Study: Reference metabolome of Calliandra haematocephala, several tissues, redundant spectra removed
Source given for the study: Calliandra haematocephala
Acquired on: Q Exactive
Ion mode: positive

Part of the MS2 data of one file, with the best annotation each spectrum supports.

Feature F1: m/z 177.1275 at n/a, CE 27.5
(93.0705, 999) <C7H9+ (loss of C5H8O)>
(145.0286, 960)
(117.0339, 774)
(89.0392, 472) <C7H5+ (loss of C5H12O)>
(177.1276, 451) <C12H17O+ (precursor)>
(149.0600, 328)
(107.0861, 304) <C8H11+ (loss of C4H6O)>
(91.0548, 286) <C7H7+ (loss of C5H10O)>
(98.9847, 285)
(121.1015, 253) <C9H13+ (loss of C3H4O)>
(159.1172, 224) <C12H15+ (loss of H2O)>
(149.1328, 202) <C11H17+ (loss of CO)>
(135.1170, 120) <C10H15+ (loss of C2H2O)>
(121.0653, 119) <C8H9O+ (loss of C4H8)>
Identity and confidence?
Composition C12H17O+; not identified further.

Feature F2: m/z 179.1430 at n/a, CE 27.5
(81.0706, 999) <C6H9+ (loss of C6H10O)>
(67.0551, 936) <C5H7+ (loss of C7H12O)>
(95.0861, 761) <C7H11+ (loss of C5H8O)>
(79.0549, 670) <C6H7+ (loss of C6H12O)>
(179.1431, 665) <C12H19O+ (precursor)>
(91.0549, 621) <C7H7+ (loss of C5H12O)>
(93.0705, 490) <C7H9+ (loss of C5H10O)>
(119.0858, 429) <C9H11+ (loss of C3H8O)>
(97.0653, 395) <C6H9O+ (loss of C6H10)>
(83.0498, 375) <C5H7O+ (loss of C7H12)>
(105.0704, 321) <C8H9+ (loss of C4H10O)>
(55.0551, 298) <C4H7+ (loss of C8H12O)>
(133.1013, 271) <C10H13+ (loss of C2H6O)>
(81.0342, 250) <C5H5O+ (loss of C7H14)>
Identity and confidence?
Composition C12H19O+; not identified further.

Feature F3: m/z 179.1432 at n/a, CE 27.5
(67.0551, 999) <C5H7+ (loss of C7H12O)>
(81.0706, 916) <C6H9+ (loss of C6H10O)>
(95.0861, 662) <C7H11+ (loss of C5H8O)>
(79.0550, 620) <C6H7+ (loss of C6H12O)>
(91.0549, 575) <C7H7+ (loss of C5H12O)>
(179.1430, 474) <C12H19O+ (precursor)>
(93.0705, 422) <C7H9+ (loss of C5H10O)>
(97.0653, 321) <C6H9O+ (loss of C6H10)>
(105.0703, 301) <C8H9+ (loss of C4H10O)>
(83.0499, 293) <C5H7O+ (loss of C7H12)>
(119.0859, 290) <C9H11+ (loss of C3H8O)>
(55.0551, 272) <C4H7+ (loss of C8H12O)>
(133.1013, 237) <C10H13+ (loss of C2H6O)>
(81.0342, 235) <C5H5O+ (loss of C7H14)>
Annotation?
Composition C12H19O+; not identified further.

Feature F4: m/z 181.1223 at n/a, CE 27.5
(163.1119, 999) <C11H15O+ (loss of H2O)>
(125.0601, 690) <C7H9O2+ (loss of C4H8)>
(83.0498, 487) <C5H7O+ (loss of C6H10O)>
(181.1221, 259) <C11H17O2+ (precursor)>
(57.0708, 233) <C4H9+ (loss of C7H8O2)>
(97.0654, 230) <C6H9O+ (loss of C5H8O)>
(95.0499, 183) <C6H7O+ (loss of C5H10O)>
(107.0858, 144) <C8H11+ (loss of C3H6O2)>
(121.1013, 132) <C9H13+ (loss of C2H4O2)>
(98.9758, 122)
(79.0549, 116) <C6H7+ (loss of C5H10O2)>
(145.1014, 114) <C11H13+ (loss of 2 H2O)>
(93.0704, 94) <C7H9+ (loss of C4H8O2)>
(81.0342, 77) <C5H5O+ (loss of C6H12O)>
Annotation?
C11H17O2+; most likely C11H16O2 as [M+H]+. No structure assigned.

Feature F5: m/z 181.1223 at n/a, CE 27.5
(163.1118, 999) <C11H15O+ (loss of H2O)>
(125.0600, 599) <C7H9O2+ (loss of C4H8)>
(83.0498, 450) <C5H7O+ (loss of C6H10O)>
(181.1223, 250) <C11H17O2+ (precursor)>
(97.0653, 225) <C6H9O+ (loss of C5H8O)>
(57.0708, 221) <C4H9+ (loss of C7H8O2)>
(95.0497, 184) <C6H7O+ (loss of C5H10O)>
(121.1014, 115) <C9H13+ (loss of C2H4O2)>
(107.0858, 113) <C8H11+ (loss of C3H6O2)>
(145.1013, 110) <C11H13+ (loss of 2 H2O)>
(98.9758, 86)
(79.0549, 83) <C6H7+ (loss of C5H10O2)>
(93.0706, 80) <C7H9+ (loss of C4H8O2)>
(81.0342, 53) <C5H5O+ (loss of C6H12O)>
Which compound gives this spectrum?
C11H17O2+; most likely C11H16O2 as [M+H]+. No structure assigned.

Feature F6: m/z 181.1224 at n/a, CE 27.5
(163.1119, 999) <C11H15O+ (loss of H2O)>
(125.0600, 646) <C7H9O2+ (loss of C4H8)>
(83.0499, 505) <C5H7O+ (loss of C6H10O)>
(181.1224, 284) <C11H17O2+ (precursor)>
(97.0654, 239) <C6H9O+ (loss of C5H8O)>
(57.0708, 232) <C4H9+ (loss of C7H8O2)>
(95.0497, 170) <C6H7O+ (loss of C5H10O)>
(107.0859, 125) <C8H11+ (loss of C3H6O2)>
(145.1014, 117) <C11H13+ (loss of 2 H2O)>
(121.1016, 110) <C9H13+ (loss of C2H4O2)>
(79.0549, 95) <C6H7+ (loss of C5H10O2)>
(98.9758, 84)
(93.0704, 72) <C7H9+ (loss of C4H8O2)>
(135.1171, 66) <C10H15+ (loss of CH2O2)>
Best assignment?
C11H17O2+; most likely C11H16O2 as [M+H]+. No structure assigned.

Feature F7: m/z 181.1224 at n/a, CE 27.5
(163.1120, 999) <C11H15O+ (loss of H2O)>
(125.0600, 639) <C7H9O2+ (loss of C4H8)>
(83.0499, 496) <C5H7O+ (loss of C6H10O)>
(181.1224, 319) <C11H17O2+ (precursor)>
(97.0654, 259) <C6H9O+ (loss of C5H8O)>
(121.1016, 225) <C9H13+ (loss of C2H4O2)>
(57.0708, 223) <C4H9+ (loss of C7H8O2)>
(95.0498, 170) <C6H7O+ (loss of C5H10O)>
(107.0860, 163) <C8H11+ (loss of C3H6O2)>
(93.0705, 161) <C7H9+ (loss of C4H8O2)>
(98.9759, 160)
(145.1013, 147) <C11H13+ (loss of 2 H2O)>
(79.0550, 123) <C6H7+ (loss of C5H10O2)>
(135.1171, 84) <C10H15+ (loss of CH2O2)>
Which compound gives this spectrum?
C11H17O2+; most likely C11H16O2 as [M+H]+. No structure assigned.

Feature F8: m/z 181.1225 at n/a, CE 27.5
(123.0807, 999) <C8H11O+ (loss of C3H6O)>
(121.1015, 950) <C9H13+ (loss of C2H4O2)>
(79.0550, 413) <C6H7+ (loss of C5H10O2)>
(97.0654, 413) <C6H9O+ (loss of C5H8O)>
(93.0705, 369) <C7H9+ (loss of C4H8O2)>
(98.9759, 273)
(107.0861, 213) <C8H11+ (loss of C3H6O2)>
(181.1224, 207) <C11H17O2+ (precursor)>
(163.1119, 193) <C11H15O+ (loss of H2O)>
(135.1170, 192) <C10H15+ (loss of CH2O2)>
(69.0344, 191) <C4H5O+ (loss of C7H12O)>
(67.0551, 169) <C5H7+ (loss of C6H10O2)>
(83.0498, 168) <C5H7O+ (loss of C6H10O)>
(95.0861, 159) <C7H11+ (loss of C4H6O2)>
Identity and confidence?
Composition C11H17O2+; not identified further.

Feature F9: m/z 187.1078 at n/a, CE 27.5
(82.0658, 999) <C5H8N+ (loss of C3H7NO3)>
(187.1078, 162) <C8H15N2O3+ (precursor)>
(128.0709, 106) <C6H10NO2+ (loss of C2H5NO)>
(55.0551, 73) <C4H7+ (loss of C4H8N2O3)>
(141.1024, 51) <C7H13N2O+ (loss of CH2O2)>
(145.0973, 45) <C6H13N2O2+ (loss of C2H2O)>
(74.0244, 35)
(100.0761, 28)
(56.0504, 21)
Annotation?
Composition C8H15N2O3+; not identified further. Class: Carboxylic acids and derivatives.

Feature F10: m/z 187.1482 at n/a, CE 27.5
(187.1482, 999) <C14H19+ (precursor)>
(145.1013, 991) <C11H13+ (loss of C3H6)>
(131.0857, 665) <C10H11+ (loss of C4H8)>
(82.0658, 535)
(91.0548, 239) <C7H7+ (loss of C7H12)>
(117.0702, 216) <C9H9+ (loss of C5H10)>
(105.0704, 194) <C8H9+ (loss of C6H10)>
(119.0859, 175) <C9H11+ (loss of C5H8)>
(88.0223, 127)
(159.1170, 126) <C12H15+ (loss of C2H4)>
(67.0550, 88) <C5H7+ (loss of C9H12)>
(55.0552, 75) <C4H7+ (loss of C10H12)>
(81.0706, 69) <C6H9+ (loss of C8H10)>
(93.0705, 68) <C7H9+ (loss of C7H10)>
Best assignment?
Composition C14H19+; not identified further.

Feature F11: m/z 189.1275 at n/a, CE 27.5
(189.1274, 999) <C13H17O+ (precursor)>
(91.0548, 890) <C7H7+ (loss of C6H10O)>
(171.1170, 481) <C13H15+ (loss of H2O)>
(129.0701, 351) <C10H9+ (loss of C3H8O)>
(105.0704, 319) <C8H9+ (loss of C5H8O)>
(145.1013, 253) <C11H13+ (loss of C2H4O)>
(119.0860, 200) <C9H11+ (loss of C4H6O)>
(143.0857, 198) <C11H11+ (loss of C2H6O)>
(79.0549, 188) <C6H7+ (loss of C7H10O)>
(67.0551, 159) <C5H7+ (loss of C8H10O)>
(117.0702, 151) <C9H9+ (loss of C4H8O)>
(133.1016, 150) <C10H13+ (loss of C3H4O)>
(161.1328, 132) <C12H17+ (loss of CO)>
(147.1168, 111) <C11H15+ (loss of C2H2O)>
Which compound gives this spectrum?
Composition C13H17O+; not identified further.

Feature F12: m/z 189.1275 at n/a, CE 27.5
(189.1274, 999) <C13H17O+ (precursor)>
(174.1041, 609) <C12H14O+•>
(156.0936, 434) <C12H12+•>
(171.1169, 360) <C13H15+ (loss of H2O)>
(119.0859, 347) <C9H11+ (loss of C4H6O)>
(133.1014, 343) <C10H13+ (loss of C3H4O)>
(159.0806, 249) <C11H11O+ (loss of C2H6)>
(105.0704, 228) <C8H9+ (loss of C5H8O)>
(147.1170, 221) <C11H15+ (loss of C2H2O)>
(161.1327, 180) <C12H17+ (loss of CO)>
(147.0805, 171) <C10H11O+ (loss of C3H6)>
(159.1171, 100) <C12H15+ (loss of CH2O)>
(91.0549, 99) <C7H7+ (loss of C6H10O)>
(161.0963, 83) <C11H13O+ (loss of C2H4)>
Best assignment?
Composition C13H17O+; not identified further.

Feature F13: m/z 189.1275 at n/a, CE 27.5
(189.1275, 999) <C13H17O+ (precursor)>
(171.1169, 764) <C13H15+ (loss of H2O)>
(156.0936, 633) <C12H12+•>
(119.0859, 274) <C9H11+ (loss of C4H6O)>
(145.1014, 216) <C11H13+ (loss of C2H4O)>
(147.1171, 187) <C11H15+ (loss of C2H2O)>
(105.0704, 174) <C8H9+ (loss of C5H8O)>
(174.1040, 127) <C12H14O+•>
(159.1170, 124) <C12H15+ (loss of CH2O)>
(141.0701, 116) <C11H9+ (loss of C2H8O)>
(131.0858, 107) <C10H11+ (loss of C3H6O)>
(91.0550, 97) <C7H7+ (loss of C6H10O)>
(143.0859, 97) <C11H11+ (loss of C2H6O)>
(159.0803, 89) <C11H11O+ (loss of C2H6)>
Best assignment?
Composition C13H17O+; not identified further.

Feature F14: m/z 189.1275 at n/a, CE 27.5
(189.1275, 999) <C13H17O+ (precursor)>
(171.1170, 627) <C13H15+ (loss of H2O)>
(156.0936, 491) <C12H12+•>
(119.0859, 293) <C9H11+ (loss of C4H6O)>
(145.1013, 211) <C11H13+ (loss of C2H4O)>
(147.1169, 201) <C11H15+ (loss of C2H2O)>
(105.0704, 194) <C8H9+ (loss of C5H8O)>
(161.0961, 162) <C11H13O+ (loss of C2H4)>
(91.0548, 133) <C7H7+ (loss of C6H10O)>
(174.1037, 118) <C12H14O+•>
(159.1167, 112) <C12H15+ (loss of CH2O)>
(161.0596, 104)
(133.1011, 102) <C10H13+ (loss of C3H4O)>
(131.0859, 96) <C10H11+ (loss of C3H6O)>
What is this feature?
Composition C13H17O+; not identified further.

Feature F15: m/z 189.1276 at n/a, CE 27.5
(189.1275, 999) <C13H17O+ (precursor)>
(174.1041, 696) <C12H14O+•>
(156.0935, 495) <C12H12+•>
(171.1169, 433) <C13H15+ (loss of H2O)>
(133.1013, 400) <C10H13+ (loss of C3H4O)>
(119.0859, 381) <C9H11+ (loss of C4H6O)>
(159.0806, 334) <C11H11O+ (loss of C2H6)>
(105.0704, 264) <C8H9+ (loss of C5H8O)>
(147.1170, 237) <C11H15+ (loss of C2H2O)>
(161.0962, 218) <C11H13O+ (loss of C2H4)>
(147.0806, 190) <C10H11O+ (loss of C3H6)>
(161.1326, 169) <C12H17+ (loss of CO)>
(91.0548, 131) <C7H7+ (loss of C6H10O)>
(159.1170, 112) <C12H15+ (loss of CH2O)>
Identity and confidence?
Composition C13H17O+; not identified further.

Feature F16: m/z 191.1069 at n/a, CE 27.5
(191.1067, 999) <C12H15O2+ (precursor)>
(135.0807, 586) <C9H11O+ (loss of C3H4O)>
(173.0965, 188) <C12H13O+ (loss of H2O)>
(163.1120, 184) <C11H15O+ (loss of CO)>
(176.0835, 175) <C11H12O2+•>
(145.1015, 125) <C11H13+ (loss of CH2O2)>
(121.0653, 89) <C8H9O+ (loss of C4H6O)>
(105.0704, 82) <C8H9+ (loss of C4H6O2)>
(158.0729, 77) <C11H10O+•>
(91.0549, 64) <C7H7+ (loss of C5H8O2)>
(107.0860, 64) <C8H11+ (loss of C4H4O2)>
(111.0446, 62) <C6H7O2+ (loss of C6H8)>
(161.0596, 59) <C10H9O2+ (loss of C2H6)>
(119.0859, 45) <C9H11+ (loss of C3H4O2)>
What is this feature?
Composition C12H15O2+; not identified further.

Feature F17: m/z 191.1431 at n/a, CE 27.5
(133.1014, 999) <C10H13+ (loss of C3H6O)>
(191.1432, 326) <C13H19O+ (precursor)>
(107.0860, 300) <C8H11+ (loss of C5H8O)>
(173.1328, 205) <C13H17+ (loss of H2O)>
(121.1014, 185) <C9H13+ (loss of C4H6O)>
(79.0550, 138) <C6H7+ (loss of C7H12O)>
(105.0704, 135) <C8H9+ (loss of C5H10O)>
(149.1327, 127) <C11H17+ (loss of C2H2O)>
(69.0343, 124) <C4H5O+ (loss of C9H14)>
(81.0706, 118) <C6H9+ (loss of C7H10O)>
(137.0964, 117) <C9H13O+ (loss of C4H6)>
(109.1016, 112) <C8H13+ (loss of C5H6O)>
(131.0856, 105) <C10H11+ (loss of C3H8O)>
(91.0548, 92) <C7H7+ (loss of C6H12O)>
Identity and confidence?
Composition C13H19O+; not identified further.

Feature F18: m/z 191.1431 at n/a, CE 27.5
(191.1432, 999) <C13H19O+ (precursor)>
(107.0859, 183) <C8H11+ (loss of C5H8O)>
(173.1329, 136) <C13H17+ (loss of H2O)>
(121.1015, 112) <C9H13+ (loss of C4H6O)>
(135.0806, 112) <C9H11O+ (loss of C4H8)>
(133.1012, 108) <C10H13+ (loss of C3H6O)>
(131.0858, 107) <C10H11+ (loss of C3H8O)>
(69.0343, 106) <C4H5O+ (loss of C9H14)>
(83.0499, 90) <C5H7O+ (loss of C8H12)>
(105.0703, 75) <C8H9+ (loss of C5H10O)>
(158.1092, 71) <C12H14+•>
(69.0708, 64) <C5H9+ (loss of C8H10O)>
(119.0859, 61) <C9H11+ (loss of C4H8O)>
(145.1012, 59) <C11H13+ (loss of C2H6O)>
What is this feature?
Composition C13H19O+; not identified further.

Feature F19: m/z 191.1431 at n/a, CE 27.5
(191.1432, 999) <C13H19O+ (precursor)>
(147.1170, 251) <C11H15+ (loss of C2H4O)>
(93.0705, 170) <C7H9+ (loss of C6H10O)>
(121.0652, 170) <C8H9O+ (loss of C5H10)>
(69.0707, 164) <C5H9+ (loss of C8H10O)>
(107.0860, 155) <C8H11+ (loss of C5H8O)>
(173.1328, 130) <C13H17+ (loss of H2O)>
(135.0806, 126) <C9H11O+ (loss of C4H8)>
(121.1015, 111) <C9H13+ (loss of C4H6O)>
(133.1014, 99) <C10H13+ (loss of C3H6O)>
(131.0858, 93) <C10H11+ (loss of C3H8O)>
(149.1325, 91) <C11H17+ (loss of C2H2O)>
(105.0703, 90) <C8H9+ (loss of C5H10O)>
(91.0549, 87) <C7H7+ (loss of C6H12O)>
Identity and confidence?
Composition C13H19O+; not identified further.
Structure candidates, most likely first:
- 4-[(E)-but-2-enylidene]-3,5,5-trimethylcyclohex-2-en-1-one, CC=CC=C1C(C)=CC(=O)CC1(C)C as [M+H]+ 0.06
- 4-Oxo-.beta.-isodamascol, C=C(C)C(O)C1=C(C)C(=O)CCC1(C)C as [M+H-H2O]+ 0.04
- CC12C=CC(=O)CC1C(C)(C)C(O)CC2 as [M+H-H2O]+ 0.03
- none of these 0.87

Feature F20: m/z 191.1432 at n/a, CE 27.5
(191.1432, 999) <C13H19O+ (precursor)>
(107.0860, 369) <C8H11+ (loss of C5H8O)>
(121.1016, 306) <C9H13+ (loss of C4H6O)>
(173.1327, 243) <C13H17+ (loss of H2O)>
(135.0806, 230) <C9H11O+ (loss of C4H8)>
(95.0862, 212) <C7H11+ (loss of C6H8O)>
(131.0858, 193) <C10H11+ (loss of C3H8O)>
(133.1013, 190) <C10H13+ (loss of C3H6O)>
(121.0650, 176) <C8H9O+ (loss of C5H10)>
(147.1170, 176) <C11H15+ (loss of C2H4O)>
(105.0704, 174) <C8H9+ (loss of C5H10O)>
(93.0704, 172) <C7H9+ (loss of C6H10O)>
(149.0964, 158) <C10H13O+ (loss of C3H6)>
(69.0344, 148) <C4H5O+ (loss of C9H14)>
Annotation?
Composition C13H19O+; not identified further.

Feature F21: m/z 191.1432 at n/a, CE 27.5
(191.1432, 999) <C13H19O+ (precursor)>
(133.1014, 670) <C10H13+ (loss of C3H6O)>
(173.1328, 643) <C13H17+ (loss of H2O)>
(105.0704, 559) <C8H9+ (loss of C5H10O)>
(131.0858, 543) <C10H11+ (loss of C3H8O)>
(107.0860, 523) <C8H11+ (loss of C5H8O)>
(119.0859, 465) <C9H11+ (loss of C4H8O)>
(121.1015, 383) <C9H13+ (loss of C4H6O)>
(145.1014, 346) <C11H13+ (loss of C2H6O)>
(147.1171, 338) <C11H15+ (loss of C2H4O)>
(91.0548, 324) <C7H7+ (loss of C6H12O)>
(135.0807, 291) <C9H11O+ (loss of C4H8)>
(93.0705, 273) <C7H9+ (loss of C6H10O)>
(158.1093, 264) <C12H14+•>
Identity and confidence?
Composition C13H19O+; not identified further.
Structure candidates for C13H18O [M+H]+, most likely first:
- 4-(2,6,6-trimethylcyclohex-2-en-1-ylidene)but-3-en-2-one, CC(=O)C=C=C1C(C)=CCCC1(C)C 0.25
- 4-(6,6-dimethyl-2-bicyclo[3.1.1]hept-2-enyl)but-3-en-2-one, CC(=O)C=CC1=CCC2CC1C2(C)C 0.07
- 6,10-dimethylundeca-3,5,7,9-tetraen-2-one, CC(=O)C=CC=C(C)C=CC=C(C)C 0.04
- CC(=O)C=CC1=C(C)CC2C1C2(C)C 0.04
- none of these 0.60

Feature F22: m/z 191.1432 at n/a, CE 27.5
(191.1432, 999) <C13H19O+ (precursor)>
(133.1014, 532) <C10H13+ (loss of C3H6O)>
(105.0704, 402) <C8H9+ (loss of C5H10O)>
(173.1328, 400) <C13H17+ (loss of H2O)>
(107.0860, 397) <C8H11+ (loss of C5H8O)>
(131.0858, 349) <C10H11+ (loss of C3H8O)>
(119.0859, 309) <C9H11+ (loss of C4H8O)>
(149.0963, 296) <C10H13O+ (loss of C3H6)>
(121.1015, 254) <C9H13+ (loss of C4H6O)>
(135.0806, 225) <C9H11O+ (loss of C4H8)>
(145.1014, 222) <C11H13+ (loss of C2H6O)>
(91.0549, 210) <C7H7+ (loss of C6H12O)>
(149.1328, 190) <C11H17+ (loss of C2H2O)>
(147.1169, 183) <C11H15+ (loss of C2H4O)>
Annotation?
Composition C13H19O+; not identified further.

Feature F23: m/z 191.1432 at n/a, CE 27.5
(133.1014, 999) <C10H13+ (loss of C3H6O)>
(191.1432, 845) <C13H19O+ (precursor)>
(107.0861, 608) <C8H11+ (loss of C5H8O)>
(79.0550, 358) <C6H7+ (loss of C7H12O)>
(173.1327, 343) <C13H17+ (loss of H2O)>
(81.0706, 308) <C6H9+ (loss of C7H10O)>
(105.0704, 285) <C8H9+ (loss of C5H10O)>
(69.0343, 277) <C4H5O+ (loss of C9H14)>
(121.1015, 247) <C9H13+ (loss of C4H6O)>
(107.0496, 210) <C7H7O+ (loss of C6H12)>
(91.0549, 206) <C7H7+ (loss of C6H12O)>
(93.0704, 196) <C7H9+ (loss of C6H10O)>
(149.1325, 177) <C11H17+ (loss of C2H2O)>
(137.0960, 176) <C9H13O+ (loss of C4H6)>
What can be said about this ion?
Composition C13H19O+; not identified further.

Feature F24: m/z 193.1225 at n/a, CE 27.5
(91.0549, 999) <C7H7+ (loss of C5H10O2)>
(105.0704, 835) <C8H9+ (loss of C4H8O2)>
(149.0237, 736)
(133.1015, 628) <C10H13+ (loss of C2H4O2)>
(81.0706, 609) <C6H9+ (loss of C6H8O2)>
(79.0551, 600) <C6H7+ (loss of C6H10O2)>
(67.0551, 596) <C5H7+ (loss of C7H10O2)>
(119.0860, 582) <C9H11+ (loss of C3H6O2)>
(147.1170, 561) <C11H15+ (loss of CH2O2)>
(175.1119, 460) <C12H15O+ (loss of H2O)>
(193.1221, 459) <C12H17O2+ (precursor)>
(93.0706, 447) <C7H9+ (loss of C5H8O2)>
(157.1018, 400) <C12H13+ (loss of 2 H2O)>
(95.0862, 298) <C7H11+ (loss of C5H6O2)>
Which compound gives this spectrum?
Composition C12H17O2+; not identified further.

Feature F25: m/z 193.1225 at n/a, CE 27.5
(81.0342, 999) <C5H5O+ (loss of C7H12O)>
(91.0548, 605) <C7H7+ (loss of C5H10O2)>
(95.0497, 581) <C6H7O+ (loss of C6H10O)>
(133.1014, 462) <C10H13+ (loss of C2H4O2)>
(105.0704, 460) <C8H9+ (loss of C4H8O2)>
(79.0549, 420) <C6H7+ (loss of C6H10O2)>
(67.0551, 404) <C5H7+ (loss of C7H10O2)>
(193.1224, 390) <C12H17O2+ (precursor)>
(93.0705, 345) <C7H9+ (loss of C5H8O2)>
(81.0706, 343) <C6H9+ (loss of C6H8O2)>
(119.0858, 307) <C9H11+ (loss of C3H6O2)>
(175.1119, 260) <C12H15O+ (loss of H2O)>
(147.1171, 255) <C11H15+ (loss of CH2O2)>
(129.0699, 182) <C10H9+ (loss of C2H8O2)>
Best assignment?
Composition C12H17O2+; not identified further.

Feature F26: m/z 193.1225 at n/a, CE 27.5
(91.0549, 999) <C7H7+ (loss of C5H10O2)>
(105.0704, 839) <C8H9+ (loss of C4H8O2)>
(147.1170, 766) <C11H15+ (loss of CH2O2)>
(81.0706, 680) <C6H9+ (loss of C6H8O2)>
(67.0551, 636) <C5H7+ (loss of C7H10O2)>
(133.1014, 624) <C10H13+ (loss of C2H4O2)>
(79.0550, 613) <C6H7+ (loss of C6H10O2)>
(119.0859, 590) <C9H11+ (loss of C3H6O2)>
(193.1226, 537) <C12H17O2+ (precursor)>
(175.1121, 526) <C12H15O+ (loss of H2O)>
(93.0705, 384) <C7H9+ (loss of C5H8O2)>
(157.1015, 343) <C12H13+ (loss of 2 H2O)>
(95.0860, 324) <C7H11+ (loss of C5H6O2)>
(97.0290, 218) <C5H5O2+ (loss of C7H12)>
Annotation?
Composition C12H17O2+; not identified further.

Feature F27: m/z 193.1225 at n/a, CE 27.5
(81.0342, 999) <C5H5O+ (loss of C7H12O)>
(91.0548, 605) <C7H7+ (loss of C5H10O2)>
(95.0497, 581) <C6H7O+ (loss of C6H10O)>
(133.1014, 462) <C10H13+ (loss of C2H4O2)>
(105.0704, 460) <C8H9+ (loss of C4H8O2)>
(79.0549, 420) <C6H7+ (loss of C6H10O2)>
(67.0551, 404) <C5H7+ (loss of C7H10O2)>
(193.1224, 390) <C12H17O2+ (precursor)>
(93.0705, 345) <C7H9+ (loss of C5H8O2)>
(81.0706, 343) <C6H9+ (loss of C6H8O2)>
(119.0858, 307) <C9H11+ (loss of C3H6O2)>
(175.1119, 260) <C12H15O+ (loss of H2O)>
(147.1171, 255) <C11H15+ (loss of CH2O2)>
(129.0699, 182) <C10H9+ (loss of C2H8O2)>
Annotation?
Composition C12H17O2+; not identified further.

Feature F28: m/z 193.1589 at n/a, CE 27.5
(109.0652, 999) <C7H9O+ (loss of C6H12)>
(193.1588, 604) <C13H21O+ (precursor)>
(95.0497, 413) <C6H7O+ (loss of C7H14)>
(175.1484, 410) <C13H19+ (loss of H2O)>
(107.0861, 378) <C8H11+ (loss of C5H10O)>
(119.0859, 343) <C9H11+ (loss of C4H10O)>
(93.0705, 335) <C7H9+ (loss of C6H12O)>
(135.1170, 332) <C10H15+ (loss of C3H6O)>
(133.1015, 289) <C10H13+ (loss of C3H8O)>
(69.0708, 263) <C5H9+ (loss of C8H12O)>
(81.0706, 240) <C6H9+ (loss of C7H12O)>
(95.0862, 237) <C7H11+ (loss of C6H10O)>
(123.1172, 214) <C9H15+ (loss of C4H6O)>
(105.0704, 198) <C8H9+ (loss of C5H12O)>
What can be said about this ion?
Composition C13H21O+; not identified further.
Structure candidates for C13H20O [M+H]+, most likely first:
- Ionone, CC(=O)C=CC1C(C)=CCCC1(C)C 0.39
- pseudoionone, CC(=O)C=CC=C(C)CCC=C(C)C 0.10
- 7-methyl-4-propan-2-yl-1,3,3a,4,5,7a-hexahydroinden-2-one, CC1=CCC(C(C)C)C2CC(=O)CC12 0.04
- none of these 0.47

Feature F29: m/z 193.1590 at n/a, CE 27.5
(109.1016, 999) <C8H13+ (loss of C5H8O)>
(193.1589, 652) <C13H21O+ (precursor)>
(105.0704, 556) <C8H9+ (loss of C5H12O)>
(133.1013, 413) <C10H13+ (loss of C3H8O)>
(81.0706, 372) <C6H9+ (loss of C7H12O)>
(67.0551, 363) <C5H7+ (loss of C8H14O)>
(175.1484, 340) <C13H19+ (loss of H2O)>
(119.0859, 322) <C9H11+ (loss of C4H10O)>
(133.0650, 311)
(161.0600, 278)
(123.1172, 273) <C9H15+ (loss of C4H6O)>
(69.0343, 230) <C4H5O+ (loss of C9H16)>
(91.0548, 183) <C7H7+ (loss of C6H14O)>
(95.0861, 183) <C7H11+ (loss of C6H10O)>
Best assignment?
Composition C13H21O+; not identified further.
Structure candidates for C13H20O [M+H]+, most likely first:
- Ionone, CC(=O)C=CC1C(C)=CCCC1(C)C 0.12
- none of these 0.88

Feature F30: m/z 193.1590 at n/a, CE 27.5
(71.0500, 999) <C4H7O+ (loss of C9H14)>
(193.1590, 871) <C13H21O+ (precursor)>
(175.1482, 362) <C13H19+ (loss of H2O)>
(133.1014, 291) <C10H13+ (loss of C3H8O)>
(119.0859, 258) <C9H11+ (loss of C4H10O)>
(105.0704, 227) <C8H9+ (loss of C5H12O)>
(121.1015, 164) <C9H13+ (loss of C4H8O)>
(81.0706, 155) <C6H9+ (loss of C7H12O)>
(151.1117, 124) <C10H15O+ (loss of C3H6)>
(123.1171, 123) <C9H15+ (loss of C4H6O)>
(107.0859, 119) <C8H11+ (loss of C5H10O)>
(95.0860, 117) <C7H11+ (loss of C6H10O)>
(91.0547, 111) <C7H7+ (loss of C6H14O)>
(147.1168, 97) <C11H15+ (loss of C2H6O)>
What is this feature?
Composition C13H21O+; not identified further.

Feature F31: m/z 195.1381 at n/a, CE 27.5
(81.0706, 999) <C6H9+ (loss of C6H10O2)>
(93.0705, 679) <C7H9+ (loss of C5H10O2)>
(67.0551, 663) <C5H7+ (loss of C7H12O2)>
(79.0549, 476) <C6H7+ (loss of C6H12O2)>
(91.0549, 395) <C7H7+ (loss of C5H12O2)>
(95.0861, 380) <C7H11+ (loss of C5H8O2)>
(135.1170, 337) <C10H15+ (loss of C2H4O2)>
(107.0860, 307) <C8H11+ (loss of C4H8O2)>
(81.0342, 282) <C5H5O+ (loss of C7H14O)>
(133.1014, 229) <C10H13+ (loss of C2H6O2)>
(55.0551, 217) <C4H7+ (loss of C8H12O2)>
(159.1169, 184) <C12H15+ (loss of 2 H2O)>
(195.1382, 182) <C12H19O2+ (precursor)>
(149.1326, 176) <C11H17+ (loss of CH2O2)>
What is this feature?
Composition C12H19O2+; not identified further.

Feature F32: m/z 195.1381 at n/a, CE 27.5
(81.0706, 999) <C6H9+ (loss of C6H10O2)>
(67.0551, 733) <C5H7+ (loss of C7H12O2)>
(93.0704, 688) <C7H9+ (loss of C5H10O2)>
(79.0549, 504) <C6H7+ (loss of C6H12O2)>
(91.0548, 407) <C7H7+ (loss of C5H12O2)>
(95.0861, 378) <C7H11+ (loss of C5H8O2)>
(81.0342, 299) <C5H5O+ (loss of C7H14O)>
(135.1170, 288) <C10H15+ (loss of C2H4O2)>
(107.0860, 280) <C8H11+ (loss of C4H8O2)>
(55.0551, 244) <C4H7+ (loss of C8H12O2)>
(133.1013, 204) <C10H13+ (loss of C2H6O2)>
(69.0707, 199) <C5H9+ (loss of C7H10O2)>
(149.1326, 191) <C11H17+ (loss of CH2O2)>
(83.0499, 176) <C5H7O+ (loss of C7H12O)>
What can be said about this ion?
Composition C12H19O2+; not identified further.

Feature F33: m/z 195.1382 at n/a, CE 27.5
(81.0707, 999) <C6H9+ (loss of C6H10O2)>
(93.0705, 758) <C7H9+ (loss of C5H10O2)>
(67.0551, 688) <C5H7+ (loss of C7H12O2)>
(79.0550, 603) <C6H7+ (loss of C6H12O2)>
(95.0861, 414) <C7H11+ (loss of C5H8O2)>
(91.0550, 392) <C7H7+ (loss of C5H12O2)>
(107.0860, 354) <C8H11+ (loss of C4H8O2)>
(81.0342, 348) <C5H5O+ (loss of C7H14O)>
(135.1171, 327) <C10H15+ (loss of C2H4O2)>
(83.0499, 314) <C5H7O+ (loss of C7H12O)>
(177.0549, 299)
(195.1382, 273) <C12H19O2+ (precursor)>
(55.0552, 266) <C4H7+ (loss of C8H12O2)>
(145.0288, 247)
What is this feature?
Composition C12H19O2+; not identified further.
